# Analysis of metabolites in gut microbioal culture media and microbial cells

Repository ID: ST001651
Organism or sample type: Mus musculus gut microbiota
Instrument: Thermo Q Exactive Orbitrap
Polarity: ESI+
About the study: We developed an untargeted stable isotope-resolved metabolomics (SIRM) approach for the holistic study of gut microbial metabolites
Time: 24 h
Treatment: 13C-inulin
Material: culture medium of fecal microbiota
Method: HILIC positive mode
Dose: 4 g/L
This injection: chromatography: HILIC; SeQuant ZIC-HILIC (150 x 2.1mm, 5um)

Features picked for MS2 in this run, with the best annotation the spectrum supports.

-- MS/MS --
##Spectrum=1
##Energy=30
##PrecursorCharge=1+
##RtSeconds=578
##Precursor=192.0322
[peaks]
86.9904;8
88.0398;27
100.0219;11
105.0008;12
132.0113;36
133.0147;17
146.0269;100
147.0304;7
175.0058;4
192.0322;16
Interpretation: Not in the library, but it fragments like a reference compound (CC(NC(CCS)C(=O)O)C(=O)O) offset by -16.0313 = -CH4. So [M+H]+ of C6H9NO4S. The formula is firmer than the structure.
Fragment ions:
  m/z 86.9904 C3H3OS+
  m/z 88.0398 C3H6NO2+
  m/z 105.0008 C3H5O2S+
  m/z 132.0113 C4H6NO2S+
  m/z 146.0269 C5H8NO2S+
  m/z 192.0322 C6H10NO4S+ (precursor)

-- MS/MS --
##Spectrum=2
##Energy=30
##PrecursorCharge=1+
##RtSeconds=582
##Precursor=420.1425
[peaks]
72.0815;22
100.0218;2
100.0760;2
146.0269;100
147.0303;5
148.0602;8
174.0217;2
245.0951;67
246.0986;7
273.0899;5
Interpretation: Ion C16H26N3O8S+, likely [M+H]+ of C16H25N3O8S; structure open. Likely class: Carboxylic acids and derivatives. Confidence 0.94.
Fragment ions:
  m/z 72.0815 C4H10N+
  m/z 146.0269 C5H8NO2S+
  m/z 148.0602 C5H10NO4+
  m/z 245.0951 C10H17N2O3S+
  m/z 273.0899 C11H17N2O4S+

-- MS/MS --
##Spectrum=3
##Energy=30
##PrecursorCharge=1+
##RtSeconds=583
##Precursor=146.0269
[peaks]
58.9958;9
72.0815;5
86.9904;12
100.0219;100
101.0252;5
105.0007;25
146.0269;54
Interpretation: The ion is C5H8NO2S+. Likely class: Carboxylic acids and derivatives. Possibly formed in the source. Confidence 1.00. Co-elutes with 2, which gives this ion as a fragment: possibly formed in the source.
Fragment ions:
  m/z 58.9958 C2H3S+
  m/z 86.9904 C3H3OS+
  m/z 100.0219 C4H6NS+
  m/z 105.0007 C3H5O2S+
  m/z 146.0269 C5H8NO2S+ (precursor)

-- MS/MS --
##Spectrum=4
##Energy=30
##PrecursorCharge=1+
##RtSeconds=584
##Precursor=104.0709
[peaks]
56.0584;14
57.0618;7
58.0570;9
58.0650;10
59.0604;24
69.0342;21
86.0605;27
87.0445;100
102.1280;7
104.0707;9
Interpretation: Ion C4H10NO2+, likely [M+H]+ of C4H9NO2; structure open. Confidence 0.97.
Fragment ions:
  m/z 58.0650 C3H8N+
  m/z 69.0342 C4H5O+
  m/z 86.0605 C4H8NO+
  m/z 87.0445 C4H7O2+
  m/z 104.0707 C4H10NO2+ (precursor)
Possible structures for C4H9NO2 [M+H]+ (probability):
  36% gamma-Aminobutyric acid, NCCCC(=O)O
  64% something else

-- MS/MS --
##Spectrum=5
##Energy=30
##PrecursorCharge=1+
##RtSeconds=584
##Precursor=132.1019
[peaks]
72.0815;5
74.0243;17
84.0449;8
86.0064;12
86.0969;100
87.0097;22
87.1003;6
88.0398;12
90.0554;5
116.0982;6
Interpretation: The ion is C6H14NO2+. Confidence 1.00.
Fragment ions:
  m/z 72.0815 C4H10N+
  m/z 74.0243 C2H4NO2+
  m/z 84.0449 C4H6NO+
  m/z 86.0969 C5H12N+
  m/z 88.0398 C3H6NO2+
  m/z 90.0554 C3H8NO2+
Possible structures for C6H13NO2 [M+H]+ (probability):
  7% Isoleucine, CCC(C)C(N)C(=O)O
  5% Leucine, CC(C)CC(N)C(=O)O
  4% 2-(propylamino)propanoic acid, CCCNC(C)C(=O)O
  84% something else

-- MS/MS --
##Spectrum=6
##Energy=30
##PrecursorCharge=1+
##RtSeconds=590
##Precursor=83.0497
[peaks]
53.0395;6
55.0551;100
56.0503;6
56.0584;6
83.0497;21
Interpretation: No annotation.

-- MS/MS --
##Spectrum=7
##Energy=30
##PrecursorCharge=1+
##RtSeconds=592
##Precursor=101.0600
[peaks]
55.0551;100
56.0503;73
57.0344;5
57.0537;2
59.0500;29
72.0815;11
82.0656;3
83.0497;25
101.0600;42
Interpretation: Ion C5H9O2+, likely [M+H]+ of C5H8O2; structure open. Confidence 0.98.
Fragment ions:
  m/z 55.0551 C4H7+
  m/z 57.0344 C3H5O+
  m/z 59.0500 C3H7O+
  m/z 83.0497 C5H7O+
  m/z 101.0600 C5H9O2+ (precursor)
Possible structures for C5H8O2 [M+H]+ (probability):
  36% 5-valerolactone, O=C1CCCCO1
  5% 4-pentenoic acid, C=CCCC(=O)O
  5% Gamma-Valerolactone, CC1CCC(=O)O1
  3% Glutaraldehyde, O=CCCCC=O
  51% something else

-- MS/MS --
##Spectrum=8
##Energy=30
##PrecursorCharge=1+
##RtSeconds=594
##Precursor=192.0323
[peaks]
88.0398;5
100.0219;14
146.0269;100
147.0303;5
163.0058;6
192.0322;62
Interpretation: Ion C6H10NO4S+, likely [M+H]+ of C6H9NO4S; structure open. Likely class: Carboxylic acids and derivatives. Confidence 0.99.
Fragment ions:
  m/z 88.0398 C3H6NO2+
  m/z 100.0219 C4H6NS+
  m/z 146.0269 C5H8NO2S+
  m/z 163.0058 C5H7O4S+
  m/z 192.0322 C6H10NO4S+ (precursor)
Possible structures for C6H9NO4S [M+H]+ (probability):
  19% thiomorpholine-2,5-dicarboxylic acid, O=C(O)C1CSC(C(=O)O)CN1
  19% 2-methyl-1,3-thiazolidine-2,4-dicarboxylic acid, CC1(C(=O)O)NC(C(=O)O)CS1
  6% thiomorpholine-3,5-dicarboxylic acid, O=C(O)C1CSCC(C(=O)O)N1
  4% 2-(carboxymethyl)-1,3-thiazolidine-4-carboxylic acid, O=C(O)CC1NC(C(=O)O)CS1
  52% something else

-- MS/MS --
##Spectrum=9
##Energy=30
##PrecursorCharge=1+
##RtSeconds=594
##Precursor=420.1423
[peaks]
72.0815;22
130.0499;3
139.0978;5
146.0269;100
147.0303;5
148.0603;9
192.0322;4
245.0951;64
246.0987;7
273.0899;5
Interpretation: Ion C16H26N3O8S+, likely [M+H]+ of C16H25N3O8S; structure open. Likely class: Carboxylic acids and derivatives. Confidence 0.93.
Fragment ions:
  m/z 72.0815 C4H10N+
  m/z 146.0269 C5H8NO2S+
  m/z 148.0603 C5H10NO4+
  m/z 192.0322 C6H10NO4S+
  m/z 245.0951 C10H17N2O3S+
  m/z 273.0899 C11H17N2O4S+

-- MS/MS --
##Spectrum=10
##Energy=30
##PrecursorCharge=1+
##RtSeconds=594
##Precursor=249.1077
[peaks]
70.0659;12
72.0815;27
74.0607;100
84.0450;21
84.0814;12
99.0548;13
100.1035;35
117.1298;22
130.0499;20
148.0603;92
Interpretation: The ion is C9H17N2O6+. Confidence 1.00.
Fragment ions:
  m/z 70.0659 C4H8N+
  m/z 72.0815 C4H10N+
  m/z 74.0607 C3H8NO+
  m/z 84.0450 C4H6NO+
  m/z 84.0814 C5H10N+
  m/z 99.0548 C4H7N2O+
  m/z 130.0499 C5H8NO3+
  m/z 148.0603 C5H10NO4+

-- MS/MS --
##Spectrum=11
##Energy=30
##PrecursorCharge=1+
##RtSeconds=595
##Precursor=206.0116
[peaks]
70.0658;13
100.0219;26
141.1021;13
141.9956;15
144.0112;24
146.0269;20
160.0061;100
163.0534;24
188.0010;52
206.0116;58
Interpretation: Best ion formula, uncertain: C6H8NO5S+. This ion alone may not settle the call. Confidence 0.75.
Fragment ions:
  m/z 70.0658 C4H8N+
  m/z 100.0219 C4H6NS+
  m/z 141.9956 C5H4NO2S+
  m/z 144.0112 C5H6NO2S+
  m/z 160.0061 C5H6NO3S+
  m/z 188.0010 C6H6NO4S+
  m/z 206.0116 C6H8NO5S+ (precursor)

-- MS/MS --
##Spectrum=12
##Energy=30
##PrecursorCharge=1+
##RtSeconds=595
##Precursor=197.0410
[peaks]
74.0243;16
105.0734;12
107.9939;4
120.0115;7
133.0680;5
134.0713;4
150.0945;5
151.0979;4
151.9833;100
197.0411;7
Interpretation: Ion C5H13N2O2S2+, likely [M+H]+ of C5H12N2O2S2; structure open. Likely class: Carboxylic acids and derivatives. Confidence 0.95.
Fragment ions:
  m/z 74.0243 C2H4NO2+
  m/z 105.0734 C5H13S+
  m/z 120.0115 C3H6NO2S+
  m/z 151.9833 C3H6NO2S2+
  m/z 197.0411 C5H13N2O2S2+ (precursor)
Possible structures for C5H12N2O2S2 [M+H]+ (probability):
  49% 2-amino-3-(2-aminoethyldisulfanyl)propanoic acid, NCCSSCC(N)C(=O)O
  51% something else

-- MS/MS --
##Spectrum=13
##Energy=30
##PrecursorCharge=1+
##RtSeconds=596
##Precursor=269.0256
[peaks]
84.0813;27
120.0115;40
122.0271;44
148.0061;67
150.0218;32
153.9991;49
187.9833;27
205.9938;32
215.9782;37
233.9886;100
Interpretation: Ion C7H13N2O5S2+, likely [M+H]+ of C7H12N2O5S2; structure open. Confidence 0.98.
Fragment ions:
  m/z 84.0813 C5H10N+
  m/z 120.0115 C3H6NO2S+
  m/z 122.0271 C3H8NO2S+
  m/z 148.0061 C4H6NO3S+
  m/z 150.0218 C4H8NO3S+
  m/z 153.9991 C3H8NO2S2+
  m/z 187.9833 C6H6NO2S2+
  m/z 205.9938 C6H8NO3S2+
  m/z 215.9782 C7H6NO3S2+
  m/z 233.9886 C7H8NO4S2+

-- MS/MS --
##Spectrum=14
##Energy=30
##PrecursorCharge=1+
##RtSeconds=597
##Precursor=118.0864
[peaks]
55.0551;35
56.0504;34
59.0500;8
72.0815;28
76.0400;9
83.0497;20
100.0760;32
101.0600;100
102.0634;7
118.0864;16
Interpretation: [M+H]+ of C5H11NO2. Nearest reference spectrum 5-aminopentanoate, NCCCCC(=O)O; the fit is partial, so an isomer is as likely. Could also be 3-Amino-2,2-dimethylpropanoic acid (CC(C)(CN)C(=O)O).
Fragment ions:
  m/z 55.0551 C4H7+
  m/z 56.0504 C3H6N+
  m/z 59.0500 C3H7O+
  m/z 72.0815 C4H10N+
  m/z 83.0497 C5H7O+
  m/z 100.0760 C5H10NO+
  m/z 101.0600 C5H9O2+
  m/z 118.0864 C5H12NO2+ (precursor)

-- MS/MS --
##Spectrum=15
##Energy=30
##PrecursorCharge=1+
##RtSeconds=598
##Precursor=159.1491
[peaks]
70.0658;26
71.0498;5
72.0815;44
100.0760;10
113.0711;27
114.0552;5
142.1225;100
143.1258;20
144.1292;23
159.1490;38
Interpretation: Ion C8H19N2O+, likely [M+H]+ of C8H18N2O; structure open. Likely class: Carboximidic acids and derivatives. Confidence 0.92.
Fragment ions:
  m/z 70.0658 C4H8N+
  m/z 71.0498 C4H7O+
  m/z 72.0815 C4H10N+
  m/z 100.0760 C5H10NO+
  m/z 142.1225 C8H16NO+
  m/z 159.1490 C8H19N2O+ (precursor)
Possible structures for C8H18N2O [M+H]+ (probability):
  12% CCC=C(O)NCCCCN (in silico)
  88% something else

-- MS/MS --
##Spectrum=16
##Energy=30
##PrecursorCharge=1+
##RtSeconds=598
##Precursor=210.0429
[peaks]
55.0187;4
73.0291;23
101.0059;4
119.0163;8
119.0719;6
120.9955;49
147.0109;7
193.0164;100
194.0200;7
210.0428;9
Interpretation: The ion is C6H12NO5S+. Likely class: Carboxylic acids and derivatives. Confidence 1.00.
Fragment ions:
  m/z 73.0291 C3H5O2+
  m/z 101.0059 C4H5OS+
  m/z 119.0163 C4H7O2S+
  m/z 120.9955 C3H5O3S+
  m/z 147.0109 C5H7O3S+
  m/z 193.0164 C6H9O5S+
  m/z 210.0428 C6H12NO5S+ (precursor)

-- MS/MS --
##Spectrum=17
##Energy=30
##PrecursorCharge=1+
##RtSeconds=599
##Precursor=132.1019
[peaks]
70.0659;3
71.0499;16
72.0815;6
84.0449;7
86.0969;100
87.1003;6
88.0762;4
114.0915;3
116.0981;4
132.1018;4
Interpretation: Ion C6H14NO2+, likely [M+H]+ of C6H13NO2; structure open. Confidence 0.87.
Fragment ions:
  m/z 71.0499 C4H7O+
  m/z 72.0815 C4H10N+
  m/z 84.0449 C4H6NO+
  m/z 86.0969 C5H12N+
  m/z 132.1018 C6H14NO2+ (precursor)

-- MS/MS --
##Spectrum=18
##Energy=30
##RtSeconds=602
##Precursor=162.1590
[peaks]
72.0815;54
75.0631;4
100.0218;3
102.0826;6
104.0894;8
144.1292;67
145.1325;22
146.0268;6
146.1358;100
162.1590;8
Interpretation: Unassigned.

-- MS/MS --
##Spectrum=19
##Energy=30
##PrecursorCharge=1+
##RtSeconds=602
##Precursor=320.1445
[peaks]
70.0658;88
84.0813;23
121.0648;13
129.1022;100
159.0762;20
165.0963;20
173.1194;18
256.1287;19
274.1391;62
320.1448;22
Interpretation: Ion C12H22N3O7+, likely [M+H]+ of C12H21N3O7; structure open. Confidence 0.86.
Fragment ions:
  m/z 70.0658 C4H8N+
  m/z 84.0813 C5H10N+
  m/z 121.0648 C8H9O+
  m/z 129.1022 C6H13N2O+
  m/z 159.0762 C6H11N2O3+
  m/z 256.1287 C11H18N3O4+
  m/z 274.1391 C11H20N3O5+
  m/z 320.1448 C12H22N3O7+ (precursor)

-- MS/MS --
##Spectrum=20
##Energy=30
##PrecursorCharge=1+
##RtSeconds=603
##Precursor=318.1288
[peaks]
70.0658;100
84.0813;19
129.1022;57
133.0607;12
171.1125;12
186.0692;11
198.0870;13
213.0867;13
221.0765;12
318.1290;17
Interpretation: Formula only (level 4): C12H19N3O7, [M+H]+.
Fragment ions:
  m/z 70.0658 C4H8N+
  m/z 84.0813 C5H10N+
  m/z 129.1022 C6H13N2O+
  m/z 133.0607 C4H9N2O3+
  m/z 171.1125 C8H15N2O2+
  m/z 198.0870 C8H12N3O3+
  m/z 213.0867 C9H13N2O4+
  m/z 221.0765 C7H13N2O6+
  m/z 318.1290 C12H20N3O7+ (precursor)
